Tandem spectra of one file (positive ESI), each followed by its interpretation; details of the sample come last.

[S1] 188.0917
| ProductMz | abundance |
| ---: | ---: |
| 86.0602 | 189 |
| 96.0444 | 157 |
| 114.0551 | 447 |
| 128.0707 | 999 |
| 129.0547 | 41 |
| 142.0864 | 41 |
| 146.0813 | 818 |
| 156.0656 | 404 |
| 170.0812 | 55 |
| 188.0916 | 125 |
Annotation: Composition C8H14NO4+; not identified further. Observed at 1.6 min.
Peak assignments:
- m/z 86.0602 C4H8NO+
- m/z 96.0444 C5H6NO+ loss of C3H8O3
- m/z 114.0551 C5H8NO2+ loss of C3H6O2
- m/z 128.0707 C6H10NO2+ loss of C2H4O2
- m/z 129.0547 C6H9O3+ loss of C2H5NO
- m/z 142.0864 C7H12NO2+ loss of CH2O2
- m/z 146.0813 C6H12NO3+ loss of C2H2O
- m/z 156.0656 C7H10NO3+ loss of CH4O
- m/z 170.0812 C8H12NO3+ loss of H2O
- m/z 188.0916 C8H14NO4+ (precursor)

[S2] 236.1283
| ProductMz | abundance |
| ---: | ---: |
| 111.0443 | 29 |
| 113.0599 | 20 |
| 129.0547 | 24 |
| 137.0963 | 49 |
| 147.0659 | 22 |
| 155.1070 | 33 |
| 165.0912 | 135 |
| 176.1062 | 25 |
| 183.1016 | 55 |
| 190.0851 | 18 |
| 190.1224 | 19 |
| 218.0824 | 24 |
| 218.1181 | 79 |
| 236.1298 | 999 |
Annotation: Unassigned. Observed at 1.4 min.

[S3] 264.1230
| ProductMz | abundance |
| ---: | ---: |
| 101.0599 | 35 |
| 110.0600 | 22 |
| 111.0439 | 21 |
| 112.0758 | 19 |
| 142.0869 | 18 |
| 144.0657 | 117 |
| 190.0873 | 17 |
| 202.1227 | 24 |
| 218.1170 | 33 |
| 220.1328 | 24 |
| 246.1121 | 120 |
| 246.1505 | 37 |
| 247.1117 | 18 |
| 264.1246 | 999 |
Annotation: Composition C14H18NO4+; not identified further. Observed at 1.5 min.
Peak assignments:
- m/z 101.0599 C5H9O2+
- m/z 110.0600 C6H8NO+
- m/z 111.0439 C6H7O2+
- m/z 112.0758 C6H10NO+
- m/z 142.0869 C7H12NO2+
- m/z 144.0657 C6H10NO3+
- m/z 190.0873 C11H12NO2+ loss of C3H6O2
- m/z 202.1227 C13H16NO+ loss of CH2O3
- m/z 218.1170 C13H16NO2+ loss of CH2O2
- m/z 220.1328 C13H18NO2+ loss of CO2
- m/z 246.1121 C14H16NO3+ loss of H2O
- m/z 264.1246 C14H18NO4+ (precursor)

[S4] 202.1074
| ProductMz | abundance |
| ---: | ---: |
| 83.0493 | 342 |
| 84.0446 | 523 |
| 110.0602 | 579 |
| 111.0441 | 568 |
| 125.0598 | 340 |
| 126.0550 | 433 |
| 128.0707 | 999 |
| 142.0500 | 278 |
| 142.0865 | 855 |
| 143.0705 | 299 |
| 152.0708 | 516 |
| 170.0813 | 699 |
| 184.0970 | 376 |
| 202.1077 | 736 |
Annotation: Composition C9H16NO4+; not identified further. Observed at 1.2 min.
Peak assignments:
- m/z 83.0493 C5H7O+
- m/z 84.0446 C4H6NO+
- m/z 110.0602 C6H8NO+ loss of C3H8O3
- m/z 111.0441 C6H7O2+ loss of C3H9NO2
- m/z 125.0598 C7H9O2+ loss of C2H7NO2
- m/z 126.0550 C6H8NO2+ loss of C3H8O2
- m/z 128.0707 C6H10NO2+ loss of C3H6O2
- m/z 142.0500 C6H8NO3+ loss of C3H8O
- m/z 142.0865 C7H12NO2+ loss of C2H4O2
- m/z 143.0705 C7H11O3+ loss of C2H5NO
- m/z 152.0708 C8H10NO2+ loss of CH6O2
- m/z 170.0813 C8H12NO3+ loss of CH4O
- m/z 184.0970 C9H14NO3+ loss of H2O
- m/z 202.1077 C9H16NO4+ (precursor)

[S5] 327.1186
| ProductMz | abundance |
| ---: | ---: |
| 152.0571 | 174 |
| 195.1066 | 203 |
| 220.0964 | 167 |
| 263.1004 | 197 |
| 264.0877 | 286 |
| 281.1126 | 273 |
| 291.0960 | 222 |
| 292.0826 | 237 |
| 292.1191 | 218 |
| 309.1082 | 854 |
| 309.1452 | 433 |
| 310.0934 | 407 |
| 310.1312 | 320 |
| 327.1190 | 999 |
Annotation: Composition C14H19N2O7+; not identified further. Observed at 1.6 min.
Peak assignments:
- m/z 220.0964 C12H14NO3+
- m/z 264.0877 C13H14NO5+ loss of CH5NO2
- m/z 281.1126 C13H17N2O5+ loss of CH2O2
- m/z 292.0826 C14H14NO6+ loss of H2O + NH3
- m/z 309.1082 C14H17N2O6+ loss of H2O
- m/z 310.0934 C14H16NO7+ loss of NH3
- m/z 327.1190 C14H19N2O7+ (precursor)

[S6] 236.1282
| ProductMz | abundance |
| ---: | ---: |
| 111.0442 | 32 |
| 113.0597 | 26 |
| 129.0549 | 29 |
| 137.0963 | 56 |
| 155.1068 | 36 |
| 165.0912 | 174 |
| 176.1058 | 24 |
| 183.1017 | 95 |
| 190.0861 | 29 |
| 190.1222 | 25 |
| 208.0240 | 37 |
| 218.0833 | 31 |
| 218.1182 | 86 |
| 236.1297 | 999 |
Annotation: Composition C13H18NO3+; not identified further. Observed at 1.5 min.
Peak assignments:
- m/z 111.0442 C6H7O2+
- m/z 113.0597 C6H9O2+
- m/z 129.0549 C6H9O3+
- m/z 137.0963 C9H13O+ loss of C4H5NO2
- m/z 155.1068 C9H15O2+ loss of C4H3NO
- m/z 165.0912 C10H13O2+ loss of C3H5NO
- m/z 183.1017 C10H15O3+ loss of C3H3N
- m/z 190.0861 C11H12NO2+ loss of C2H6O
- m/z 190.1222 C12H16NO+ loss of CH2O2
- m/z 218.1182 C13H16NO2+ loss of H2O
- m/z 236.1297 C13H18NO3+ (precursor)

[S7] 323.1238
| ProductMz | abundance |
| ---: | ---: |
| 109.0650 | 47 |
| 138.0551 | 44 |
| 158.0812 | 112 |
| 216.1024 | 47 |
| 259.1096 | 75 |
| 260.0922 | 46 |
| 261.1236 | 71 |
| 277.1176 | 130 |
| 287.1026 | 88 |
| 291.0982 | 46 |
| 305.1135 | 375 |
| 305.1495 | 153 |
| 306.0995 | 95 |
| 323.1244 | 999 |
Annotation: Composition C15H19N2O6+; not identified further. Observed at 1.6 min.
Peak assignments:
- m/z 109.0650 C7H9O+
- m/z 138.0551 C7H8NO2+
- m/z 158.0812 C7H12NO3+
- m/z 216.1024 C13H14NO2+
- m/z 260.0922 C14H14NO4+ loss of CH5NO2
- m/z 261.1236 C14H17N2O3+ loss of CH2O3
- m/z 277.1176 C14H17N2O4+ loss of CH2O2
- m/z 287.1026 C15H15N2O4+ loss of 2 H2O
- m/z 291.0982 C14H15N2O5+ loss of CH4O
- m/z 305.1135 C15H17N2O5+ loss of H2O
- m/z 323.1244 C15H19N2O6+ (precursor)

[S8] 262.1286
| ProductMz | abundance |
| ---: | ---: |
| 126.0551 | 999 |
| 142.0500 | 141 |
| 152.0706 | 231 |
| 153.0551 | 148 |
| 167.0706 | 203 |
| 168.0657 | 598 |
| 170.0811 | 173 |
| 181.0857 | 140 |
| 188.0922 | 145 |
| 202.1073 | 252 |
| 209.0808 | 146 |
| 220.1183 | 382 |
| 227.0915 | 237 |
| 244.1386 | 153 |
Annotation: Composition C11H20NO6+; not identified further. Observed at 1.7 min.
Peak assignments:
- m/z 126.0551 C6H8NO2+
- m/z 142.0500 C6H8NO3+
- m/z 152.0706 C8H10NO2+
- m/z 153.0551 C8H9O3+
- m/z 167.0706 C9H11O3+ loss of C2H9NO3
- m/z 168.0657 C8H10NO3+ loss of C3H10O3
- m/z 170.0811 C8H12NO3+ loss of C3H8O3
- m/z 181.0857 C10H13O3+ loss of CH7NO3
- m/z 188.0922 C8H14NO4+ loss of C3H6O2
- m/z 202.1073 C9H16NO4+ loss of C2H4O2
- m/z 209.0808 C11H13O4+ loss of 2 H2O + NH3
- m/z 220.1183 C9H18NO5+ loss of C2H2O
- m/z 227.0915 C11H15O5+ loss of H2O + NH3

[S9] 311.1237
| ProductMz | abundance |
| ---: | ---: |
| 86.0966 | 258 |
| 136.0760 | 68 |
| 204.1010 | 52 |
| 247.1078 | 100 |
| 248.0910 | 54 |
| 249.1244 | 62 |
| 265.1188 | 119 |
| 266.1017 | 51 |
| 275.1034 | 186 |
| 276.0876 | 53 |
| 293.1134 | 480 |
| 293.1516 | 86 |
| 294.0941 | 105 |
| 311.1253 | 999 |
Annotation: Likely formula C14H18N2O6 ([M+H]+, ion C14H19N2O6+). Observed at 1.3 min.
Peak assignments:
- m/z 86.0966 C5H12N+
- m/z 136.0760 C8H10NO+
- m/z 247.1078 C13H15N2O3+ loss of CH2O2 + H2O
- m/z 248.0910 C13H14NO4+ loss of CH5NO2
- m/z 249.1244 C13H17N2O3+ loss of CH2O3
- m/z 265.1188 C13H17N2O4+ loss of CH2O2
- m/z 266.1017 C13H16NO5+ loss of CH3NO
- m/z 275.1034 C14H15N2O4+ loss of 2 H2O
- m/z 276.0876 C14H14NO5+ loss of H2O + NH3
- m/z 293.1134 C14H17N2O5+ loss of H2O
- m/z 311.1253 C14H19N2O6+ (precursor)

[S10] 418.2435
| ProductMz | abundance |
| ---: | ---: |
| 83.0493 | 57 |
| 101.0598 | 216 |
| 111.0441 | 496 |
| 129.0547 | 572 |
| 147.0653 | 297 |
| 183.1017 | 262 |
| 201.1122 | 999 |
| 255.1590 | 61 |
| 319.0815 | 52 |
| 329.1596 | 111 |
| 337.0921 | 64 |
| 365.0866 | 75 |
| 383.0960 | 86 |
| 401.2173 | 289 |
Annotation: Composition C20H36NO8+; not identified further. Observed at 1.7 min.
Peak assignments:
- m/z 83.0493 C5H7O+
- m/z 101.0598 C5H9O2+
- m/z 111.0441 C6H7O2+
- m/z 129.0547 C6H9O3+
- m/z 147.0653 C6H11O4+
- m/z 183.1017 C10H15O3+
- m/z 201.1122 C10H17O4+
- m/z 255.1590 C14H23O4+
- m/z 329.1596 C16H25O7+ loss of C4H11NO
- m/z 401.2173 C20H33O8+ loss of NH3

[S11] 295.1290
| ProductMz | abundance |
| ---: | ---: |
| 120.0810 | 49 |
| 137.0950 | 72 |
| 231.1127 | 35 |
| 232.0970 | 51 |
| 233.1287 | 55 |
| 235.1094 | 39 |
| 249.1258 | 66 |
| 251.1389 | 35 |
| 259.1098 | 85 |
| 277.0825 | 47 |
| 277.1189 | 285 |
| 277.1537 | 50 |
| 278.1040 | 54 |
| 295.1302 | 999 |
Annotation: Composition C14H19N2O5+; not identified further. Observed at 1.3 min.
Peak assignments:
- m/z 120.0810 C8H10N+
- m/z 231.1127 C13H15N2O2+ loss of CH2O2 + H2O
- m/z 232.0970 C13H14NO3+ loss of CH5NO2
- m/z 233.1287 C13H17N2O2+ loss of CH2O3
- m/z 251.1389 C13H19N2O3+ loss of CO2
- m/z 277.1189 C14H17N2O4+ loss of H2O
- m/z 295.1302 C14H19N2O5+ (precursor)

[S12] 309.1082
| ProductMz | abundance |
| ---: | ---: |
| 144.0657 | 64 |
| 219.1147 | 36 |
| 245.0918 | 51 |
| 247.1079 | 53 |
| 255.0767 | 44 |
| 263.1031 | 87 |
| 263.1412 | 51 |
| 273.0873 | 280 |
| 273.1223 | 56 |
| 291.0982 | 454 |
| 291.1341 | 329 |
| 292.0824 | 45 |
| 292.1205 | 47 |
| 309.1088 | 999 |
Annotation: Composition C14H17N2O6+; not identified further. Observed at 1.4 min.
Peak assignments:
- m/z 144.0657 C6H10NO3+
- m/z 245.0918 C13H13N2O3+ loss of CH2O2 + H2O
- m/z 247.1079 C13H15N2O3+ loss of CH2O3
- m/z 255.0767 C14H11N2O3+ loss of 3 H2O
- m/z 263.1031 C13H15N2O4+ loss of CH2O2
- m/z 273.0873 C14H13N2O4+ loss of 2 H2O
- m/z 291.0982 C14H15N2O5+ loss of H2O
- m/z 292.0824 C14H14NO6+ loss of NH3
- m/z 309.1088 C14H17N2O6+ (precursor)

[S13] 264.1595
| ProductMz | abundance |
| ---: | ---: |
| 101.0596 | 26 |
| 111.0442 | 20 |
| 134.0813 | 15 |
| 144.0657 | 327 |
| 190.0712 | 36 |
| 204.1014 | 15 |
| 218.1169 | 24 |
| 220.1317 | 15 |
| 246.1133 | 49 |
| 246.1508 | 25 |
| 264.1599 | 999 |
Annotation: Composition C15H22NO3+; not identified further. Observed at 1.2 min.
Peak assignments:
- m/z 101.0596 C5H9O2+
- m/z 111.0442 C6H7O2+
- m/z 134.0813 C5H12NO3+
- m/z 144.0657 C6H10NO3+
- m/z 204.1014 C12H14NO2+ loss of C3H8O
- m/z 218.1169 C13H16NO2+ loss of C2H6O
- m/z 264.1599 C15H22NO3+ (precursor)

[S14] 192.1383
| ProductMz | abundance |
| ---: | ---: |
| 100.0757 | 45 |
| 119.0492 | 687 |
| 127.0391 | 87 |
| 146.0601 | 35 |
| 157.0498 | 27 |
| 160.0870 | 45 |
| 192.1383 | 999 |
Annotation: Composition C12H18NO+; not identified further. Observed at 1.6 min.
Peak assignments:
- m/z 100.0757 C5H10NO+ loss of C7H8
- m/z 119.0492 C8H7O+ loss of C4H11N
- m/z 192.1383 C12H18NO+ (precursor)

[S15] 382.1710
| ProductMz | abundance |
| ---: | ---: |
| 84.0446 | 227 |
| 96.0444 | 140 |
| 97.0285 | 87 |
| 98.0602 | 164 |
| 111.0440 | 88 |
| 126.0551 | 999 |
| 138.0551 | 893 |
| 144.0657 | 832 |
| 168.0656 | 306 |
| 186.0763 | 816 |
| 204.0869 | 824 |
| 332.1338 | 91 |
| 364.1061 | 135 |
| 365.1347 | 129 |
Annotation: Likely formula C15H27NO10 ([M+H]+, ion C15H28NO10+). Class: Organooxygen compounds. Observed at 1.3 min.
Peak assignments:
- m/z 84.0446 C4H6NO+
- m/z 96.0444 C5H6NO+
- m/z 97.0285 C5H5O2+
- m/z 98.0602 C5H8NO+
- m/z 111.0440 C6H7O2+
- m/z 126.0551 C6H8NO2+
- m/z 138.0551 C7H8NO2+
- m/z 144.0657 C6H10NO3+
- m/z 168.0656 C8H10NO3+
- m/z 186.0763 C8H12NO4+
- m/z 204.0869 C8H14NO5+
- m/z 332.1338 C14H22NO8+ loss of CH6O2

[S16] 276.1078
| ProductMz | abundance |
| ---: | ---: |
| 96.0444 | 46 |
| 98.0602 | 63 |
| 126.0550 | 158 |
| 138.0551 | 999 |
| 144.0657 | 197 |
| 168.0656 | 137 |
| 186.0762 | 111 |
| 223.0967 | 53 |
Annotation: Composition C11H18NO7+; not identified further. Class: Organooxygen compounds. Observed at 1.6 min.
Peak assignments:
- m/z 96.0444 C5H6NO+
- m/z 98.0602 C5H8NO+
- m/z 126.0550 C6H8NO2+
- m/z 138.0551 C7H8NO2+
- m/z 144.0657 C6H10NO3+
- m/z 168.0656 C8H10NO3+
- m/z 186.0762 C8H12NO4+ loss of C3H6O3

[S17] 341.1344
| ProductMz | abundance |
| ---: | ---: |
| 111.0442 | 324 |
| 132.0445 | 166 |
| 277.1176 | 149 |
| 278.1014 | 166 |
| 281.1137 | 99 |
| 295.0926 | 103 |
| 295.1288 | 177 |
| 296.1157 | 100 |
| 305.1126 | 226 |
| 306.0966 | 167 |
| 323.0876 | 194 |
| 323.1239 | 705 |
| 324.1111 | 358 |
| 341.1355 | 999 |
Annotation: Composition C15H21N2O7+; not identified further. Observed at 1.4 min.
Peak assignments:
- m/z 111.0442 C6H7O2+
- m/z 132.0445 C8H6NO+
- m/z 277.1176 C14H17N2O4+ loss of CH2O2 + H2O
- m/z 281.1137 C13H17N2O5+ loss of C2H4O2
- m/z 295.0926 C13H15N2O6+ loss of C2H6O
- m/z 295.1288 C14H19N2O5+ loss of CH2O2
- m/z 305.1126 C15H17N2O5+ loss of 2 H2O
- m/z 306.0966 C15H16NO6+ loss of H2O + NH3
- m/z 323.1239 C15H19N2O6+ loss of H2O
- m/z 341.1355 C15H21N2O7+ (precursor)

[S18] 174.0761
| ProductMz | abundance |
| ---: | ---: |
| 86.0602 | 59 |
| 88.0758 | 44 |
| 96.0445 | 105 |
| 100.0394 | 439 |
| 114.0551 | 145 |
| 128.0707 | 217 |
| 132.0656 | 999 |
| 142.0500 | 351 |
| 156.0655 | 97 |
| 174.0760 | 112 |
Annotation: Likely formula C7H11NO4 ([M+H]+, ion C7H12NO4+). Observed at 1.5 min.
Peak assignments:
- m/z 86.0602 C4H8NO+ loss of C3H4O3
- m/z 88.0758 C4H10NO+ loss of C3H2O3
- m/z 96.0445 C5H6NO+ loss of C2H6O3
- m/z 100.0394 C4H6NO2+ loss of C3H6O2
- m/z 114.0551 C5H8NO2+ loss of C2H4O2
- m/z 128.0707 C6H10NO2+ loss of CH2O2
- m/z 132.0656 C5H10NO3+ loss of C2H2O
- m/z 142.0500 C6H8NO3+ loss of CH4O
- m/z 156.0655 C7H10NO3+ loss of H2O
- m/z 174.0760 C7H12NO4+ (precursor)

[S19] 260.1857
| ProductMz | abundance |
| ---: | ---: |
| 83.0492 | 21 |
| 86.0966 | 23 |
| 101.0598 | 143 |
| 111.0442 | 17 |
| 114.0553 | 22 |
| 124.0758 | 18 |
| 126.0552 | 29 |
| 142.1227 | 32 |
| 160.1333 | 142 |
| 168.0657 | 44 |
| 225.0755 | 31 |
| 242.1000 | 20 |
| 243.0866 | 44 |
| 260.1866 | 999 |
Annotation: Composition C13H26NO4+; not identified further. Observed at 1.7 min.
Peak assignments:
- m/z 83.0492 C5H7O+
- m/z 86.0966 C5H12N+
- m/z 101.0598 C5H9O2+
- m/z 111.0442 C6H7O2+
- m/z 114.0553 C5H8NO2+
- m/z 124.0758 C7H10NO+
- m/z 126.0552 C6H8NO2+
- m/z 142.1227 C8H16NO+
- m/z 160.1333 C8H18NO2+
- m/z 260.1866 C13H26NO4+ (precursor)

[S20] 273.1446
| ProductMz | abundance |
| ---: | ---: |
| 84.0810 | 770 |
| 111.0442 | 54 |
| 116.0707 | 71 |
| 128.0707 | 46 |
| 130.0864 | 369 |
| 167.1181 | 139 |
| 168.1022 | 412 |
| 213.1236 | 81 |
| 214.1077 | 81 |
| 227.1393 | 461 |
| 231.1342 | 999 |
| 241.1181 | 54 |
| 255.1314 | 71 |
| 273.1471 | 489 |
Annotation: Likely formula C12H20N2O5 ([M+H]+, ion C12H21N2O5+). Class: Carboxylic acids and derivatives. Observed at 1.1 min.
Peak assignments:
- m/z 84.0810 C5H10N+
- m/z 111.0442 C6H7O2+
- m/z 116.0707 C5H10NO2+
- m/z 128.0707 C6H10NO2+
- m/z 130.0864 C6H12NO2+
- m/z 167.1181 C9H15N2O+
- m/z 168.1022 C9H14NO2+
- m/z 213.1236 C10H17N2O3+ loss of C2H4O2
- m/z 214.1077 C10H16NO4+ loss of C2H5NO
- m/z 227.1393 C11H19N2O3+ loss of CH2O2
- m/z 231.1342 C10H19N2O4+ loss of C2H2O
- m/z 241.1181 C11H17N2O4+ loss of CH4O
- m/z 273.1471 C12H21N2O5+ (precursor)

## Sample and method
Source given for the study: environmental samples
Acquired on: Q Exactive
Preparation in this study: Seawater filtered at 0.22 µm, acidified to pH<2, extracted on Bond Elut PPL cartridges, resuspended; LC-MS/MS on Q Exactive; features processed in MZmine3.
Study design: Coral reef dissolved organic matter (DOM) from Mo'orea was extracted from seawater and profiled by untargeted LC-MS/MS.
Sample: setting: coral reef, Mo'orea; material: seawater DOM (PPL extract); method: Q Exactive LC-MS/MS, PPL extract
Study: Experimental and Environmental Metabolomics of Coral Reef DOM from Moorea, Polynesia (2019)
